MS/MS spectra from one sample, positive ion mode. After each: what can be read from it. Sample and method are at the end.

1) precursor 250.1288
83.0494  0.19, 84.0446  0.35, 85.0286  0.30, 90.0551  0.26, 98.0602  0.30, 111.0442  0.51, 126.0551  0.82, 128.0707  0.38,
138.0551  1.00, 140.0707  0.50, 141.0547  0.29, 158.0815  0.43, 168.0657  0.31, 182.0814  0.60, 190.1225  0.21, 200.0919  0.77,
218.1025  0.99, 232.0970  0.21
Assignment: C10H20NO6+; most likely C10H19NO6 as [M+H]+. No structure assigned. Class: Organooxygen compounds. Estimated probability 0.92. Retention 1.1 min.
Assigned peaks: 83.0494: C5H7O+; 84.0446: C4H6NO+; 85.0286: C4H5O2+; 90.0551: C3H8NO2+; 98.0602: C5H8NO+; 111.0442: C6H7O2+; 126.0551: C6H8NO2+; 128.0707: C6H10NO2+; 138.0551: C7H8NO2+; 140.0707: C7H10NO2+; 141.0547: C7H9O3+; 158.0815: C7H12NO3+ loss of C3H8O3; 168.0657: C8H10NO3+ loss of C2H10O3; 182.0814: C9H12NO3+ loss of CH8O3; 200.0919: C9H14NO4+ loss of CH6O2; 218.1025: C9H16NO5+ loss of CH4O

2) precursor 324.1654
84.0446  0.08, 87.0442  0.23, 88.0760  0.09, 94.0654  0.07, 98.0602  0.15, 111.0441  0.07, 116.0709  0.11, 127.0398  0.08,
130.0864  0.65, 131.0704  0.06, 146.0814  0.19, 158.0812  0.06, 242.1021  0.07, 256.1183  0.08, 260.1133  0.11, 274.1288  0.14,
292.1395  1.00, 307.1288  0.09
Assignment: C13H26NO8+; most likely C13H25NO8 as [M+H]+. No structure assigned. Class: Organooxygen compounds. Estimated probability 0.98. Retention 1.1 min.
Assigned peaks: 84.0446: C4H6NO+; 87.0442: C4H7O2+; 88.0760: C4H10NO+; 94.0654: C6H8N+; 98.0602: C5H8NO+; 111.0441: C6H7O2+; 116.0709: C5H10NO2+; 127.0398: C6H7O3+; 130.0864: C6H12NO2+; 131.0704: C6H11O3+; 146.0814: C6H12NO3+; 158.0812: C7H12NO3+; 242.1021: C11H16NO5+ loss of C2H10O3; 256.1183: C12H18NO5+ loss of CH8O3; 260.1133: C11H18NO6+ loss of C2H8O2; 274.1288: C12H20NO6+ loss of CH6O2; 292.1395: C12H22NO7+ loss of CH4O

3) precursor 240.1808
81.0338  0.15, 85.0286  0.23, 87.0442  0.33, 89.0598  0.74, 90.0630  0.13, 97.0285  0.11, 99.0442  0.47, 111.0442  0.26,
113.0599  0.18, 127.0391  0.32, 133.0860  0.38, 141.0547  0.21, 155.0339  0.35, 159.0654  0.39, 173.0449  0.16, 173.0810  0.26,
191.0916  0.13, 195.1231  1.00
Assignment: C10H26NO5+; most likely C10H22O5 as [M+NH4]+. No structure assigned. Estimated probability 0.90. Retention 1.1 min.
Assigned peaks: 81.0338: C5H5O+; 85.0286: C4H5O2+; 87.0442: C4H7O2+; 89.0598: C4H9O2+; 97.0285: C5H5O2+; 99.0442: C5H7O2+; 111.0442: C6H7O2+; 113.0599: C6H9O2+; 195.1231: C8H19O5+ loss of C2H7N

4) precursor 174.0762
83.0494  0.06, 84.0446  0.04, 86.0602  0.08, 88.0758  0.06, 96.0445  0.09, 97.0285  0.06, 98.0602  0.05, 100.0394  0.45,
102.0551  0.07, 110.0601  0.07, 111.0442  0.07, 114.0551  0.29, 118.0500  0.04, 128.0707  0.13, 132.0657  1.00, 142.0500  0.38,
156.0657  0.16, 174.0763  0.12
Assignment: C7H12NO4+; most likely C7H11NO4 as [M+H]+. No structure assigned. Estimated probability 0.95. Retention 1.1 min.
Assigned peaks: 83.0494: C5H7O+ loss of C2H5NO3; 86.0602: C4H8NO+ loss of C3H4O3; 88.0758: C4H10NO+ loss of C3H2O3; 96.0445: C5H6NO+ loss of C2H6O3; 97.0285: C5H5O2+ loss of C2H7NO2; 98.0602: C5H8NO+ loss of C2H4O3; 100.0394: C4H6NO2+ loss of C3H6O2; 102.0551: C4H8NO2+ loss of C3H4O2; 110.0601: C6H8NO+ loss of CH2O2 + H2O; 111.0442: C6H7O2+ loss of CH5NO2; 114.0551: C5H8NO2+ loss of C2H4O2; 118.0500: C4H8NO3+ loss of C3H4O; 128.0707: C6H10NO2+ loss of CH2O2; 132.0657: C5H10NO3+ loss of C2H2O; 142.0500: C6H8NO3+ loss of CH4O; 156.0657: C7H10NO3+ loss of H2O; 174.0763: C7H12NO4+ (precursor)

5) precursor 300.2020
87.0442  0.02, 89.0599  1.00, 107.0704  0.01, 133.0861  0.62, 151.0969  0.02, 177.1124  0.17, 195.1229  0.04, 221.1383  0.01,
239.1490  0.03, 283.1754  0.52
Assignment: C12H26O7, seen as [M+NH4]+; assigned to Hexaethylene glycol, OCCOCCOCCOCCOCCOCCO. Class: Organooxygen compounds. Estimated probability 0.95. Retention 1.1 min.
Assigned peaks: 89.0599: C4H9O2+; 133.0861: C6H13O3+; 283.1754: C12H27O7+ loss of NH3
Chance of each structure for C12H26O7 [M+NH4]+: Hexaethylene glycol, OCCOCCOCCOCCOCCOCCO (95%); other (5%)

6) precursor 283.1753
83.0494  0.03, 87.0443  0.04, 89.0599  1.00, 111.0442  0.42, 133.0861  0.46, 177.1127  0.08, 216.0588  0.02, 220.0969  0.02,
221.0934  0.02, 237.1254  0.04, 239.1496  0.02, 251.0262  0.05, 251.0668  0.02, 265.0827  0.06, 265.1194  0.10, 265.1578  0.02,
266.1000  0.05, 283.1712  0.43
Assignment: Tentative: Hexaethylene glycol (C12H26O7, [M+H]+), OCCOCCOCCOCCOCCOCCO, or a close isomer. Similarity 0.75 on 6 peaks. Co-elutes with scan 5, which gives this ion as a fragment: possibly formed in the source. Retention 1.1 min.
Assigned peaks: 87.0443: C4H7O2+; 89.0599: C4H9O2+; 133.0861: C6H13O3+; 177.1127: C8H17O4+; 239.1496: C10H23O6+ loss of C2H4O

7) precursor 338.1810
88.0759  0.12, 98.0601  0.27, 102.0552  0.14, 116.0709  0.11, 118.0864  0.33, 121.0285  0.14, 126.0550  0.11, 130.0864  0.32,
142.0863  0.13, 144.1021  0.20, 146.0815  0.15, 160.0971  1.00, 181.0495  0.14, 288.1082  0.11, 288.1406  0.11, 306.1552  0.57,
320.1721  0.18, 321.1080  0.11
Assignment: Ion formula C14H28NO8+; adduct and structure open. Class: Organooxygen compounds. Estimated probability 1.00. Retention 1.1 min.
Assigned peaks: 88.0759: C4H10NO+; 98.0601: C5H8NO+; 102.0552: C4H8NO2+; 116.0709: C5H10NO2+; 118.0864: C5H12NO2+; 121.0285: C7H5O2+; 126.0550: C6H8NO2+; 130.0864: C6H12NO2+; 142.0863: C7H12NO2+; 144.1021: C7H14NO2+; 146.0815: C6H12NO3+; 160.0971: C7H14NO3+; 181.0495: C9H9O4+; 306.1552: C13H24NO7+ loss of CH4O

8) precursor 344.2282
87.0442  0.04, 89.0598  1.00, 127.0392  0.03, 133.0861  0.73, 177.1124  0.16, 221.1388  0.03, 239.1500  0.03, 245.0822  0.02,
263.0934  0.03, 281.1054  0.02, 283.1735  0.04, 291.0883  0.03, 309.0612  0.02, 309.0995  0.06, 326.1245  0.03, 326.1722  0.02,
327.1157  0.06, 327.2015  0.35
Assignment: C14H30O8, seen as [M+NH4]+; assigned to heptaethylene glycol, OCCOCCOCCOCCOCCOCCOCCO. Class: Organooxygen compounds. Estimated probability 0.93. Retention 1.1 min.
Assigned peaks: 89.0598: C4H9O2+; 133.0861: C6H13O3+; 177.1124: C8H17O4+; 327.2015: C14H31O8+ loss of NH3
Chance of each structure for C14H30O8 [M+NH4]+: heptaethylene glycol, OCCOCCOCCOCCOCCOCCOCCO (93%); other (7%)

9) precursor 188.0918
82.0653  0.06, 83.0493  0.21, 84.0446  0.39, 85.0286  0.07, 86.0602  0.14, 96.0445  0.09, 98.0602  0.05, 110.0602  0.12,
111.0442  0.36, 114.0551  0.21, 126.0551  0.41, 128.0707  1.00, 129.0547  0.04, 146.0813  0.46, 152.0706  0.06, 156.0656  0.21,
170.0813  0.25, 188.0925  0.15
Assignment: Ion formula C8H14NO4+; adduct and structure open. Class: Organooxygen compounds. May be an in-source fragment. Estimated probability 1.00. Retention 1.2 min.
Assigned peaks: 82.0653: C5H8N+; 83.0493: C5H7O+; 84.0446: C4H6NO+; 85.0286: C4H5O2+; 86.0602: C4H8NO+; 96.0445: C5H6NO+ loss of C3H8O3; 98.0602: C5H8NO+ loss of C3H6O3; 110.0602: C6H8NO+ loss of C2H6O3; 111.0442: C6H7O2+ loss of C2H7NO2; 114.0551: C5H8NO2+ loss of C3H6O2; 126.0551: C6H8NO2+ loss of C2H6O2; 128.0707: C6H10NO2+ loss of C2H4O2; 129.0547: C6H9O3+ loss of C2H5NO; 146.0813: C6H12NO3+ loss of C2H2O; 152.0706: C8H10NO2+ loss of 2 H2O; 156.0656: C7H10NO3+ loss of CH4O; 170.0813: C8H12NO3+ loss of H2O; 188.0925: C8H14NO4+ (precursor)

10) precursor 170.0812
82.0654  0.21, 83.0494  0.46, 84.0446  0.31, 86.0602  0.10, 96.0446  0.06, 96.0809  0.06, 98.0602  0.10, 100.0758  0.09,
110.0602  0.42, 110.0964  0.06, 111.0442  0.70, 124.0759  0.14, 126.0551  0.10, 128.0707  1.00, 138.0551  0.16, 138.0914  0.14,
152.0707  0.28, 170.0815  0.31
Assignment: Ion formula C8H12NO3+; adduct and structure open. May be an in-source fragment. Estimated probability 1.00. Retention 1.2 min.
Assigned peaks: 82.0654: C5H8N+ loss of C3H4O3; 83.0494: C5H7O+ loss of C3H5NO2; 84.0446: C4H6NO+ loss of C4H6O2; 86.0602: C4H8NO+ loss of C4H4O2; 96.0446: C5H6NO+ loss of C3H6O2; 96.0809: C6H10N+ loss of C2H2O3; 98.0602: C5H8NO+ loss of C3H4O2; 100.0758: C5H10NO+ loss of C3H2O2; 110.0602: C6H8NO+ loss of C2H4O2; 111.0442: C6H7O2+ loss of C2H5NO; 124.0759: C7H10NO+ loss of CH2O2; 126.0551: C6H8NO2+ loss of C2H4O; 128.0707: C6H10NO2+ loss of C2H2O; 138.0551: C7H8NO2+ loss of CH4O; 152.0707: C8H10NO2+ loss of H2O; 170.0815: C8H12NO3+ (precursor)

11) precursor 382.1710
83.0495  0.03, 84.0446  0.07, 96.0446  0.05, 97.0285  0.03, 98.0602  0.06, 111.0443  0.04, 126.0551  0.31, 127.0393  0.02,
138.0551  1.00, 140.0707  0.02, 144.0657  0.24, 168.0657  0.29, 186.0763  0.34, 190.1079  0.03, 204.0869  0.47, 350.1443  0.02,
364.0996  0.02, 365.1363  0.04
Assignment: C15H28NO10+; most likely C15H27NO10 as [M+H]+. No structure assigned. Class: Organooxygen compounds. Estimated probability 0.98. Retention 1.2 min.
Assigned peaks: 84.0446: C4H6NO+; 96.0446: C5H6NO+; 98.0602: C5H8NO+; 111.0443: C6H7O2+; 126.0551: C6H8NO2+; 138.0551: C7H8NO2+; 144.0657: C6H10NO3+; 168.0657: C8H10NO3+; 186.0763: C8H12NO4+; 204.0869: C8H14NO5+

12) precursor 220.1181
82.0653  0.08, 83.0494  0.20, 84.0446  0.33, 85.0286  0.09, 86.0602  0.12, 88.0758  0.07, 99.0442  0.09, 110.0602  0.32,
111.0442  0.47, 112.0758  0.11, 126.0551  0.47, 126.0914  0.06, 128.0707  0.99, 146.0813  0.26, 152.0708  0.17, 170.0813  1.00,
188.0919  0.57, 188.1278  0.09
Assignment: C9H18NO5+; most likely C9H17NO5 as [M+H]+. No structure assigned. Class: Organooxygen compounds. Estimated probability 0.99. Retention 1.2 min.
Assigned peaks: 82.0653: C5H8N+; 83.0494: C5H7O+; 84.0446: C4H6NO+; 85.0286: C4H5O2+; 86.0602: C4H8NO+; 88.0758: C4H10NO+; 99.0442: C5H7O2+; 110.0602: C6H8NO+; 111.0442: C6H7O2+; 112.0758: C6H10NO+; 126.0551: C6H8NO2+ loss of C3H10O3; 126.0914: C7H12NO+ loss of C2H6O4; 128.0707: C6H10NO2+ loss of C3H8O3; 146.0813: C6H12NO3+ loss of C3H6O2; 152.0708: C8H10NO2+ loss of CH8O3; 170.0813: C8H12NO3+ loss of CH6O2; 188.0919: C8H14NO4+ loss of CH4O

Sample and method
Source given for the study: Ocean Environmental Samples
Instrument: Q Exactive
Run details: method: Q Exactive LC-MS
Study: 220420 PlumesBlooms EnvMetabOrbi
Accession: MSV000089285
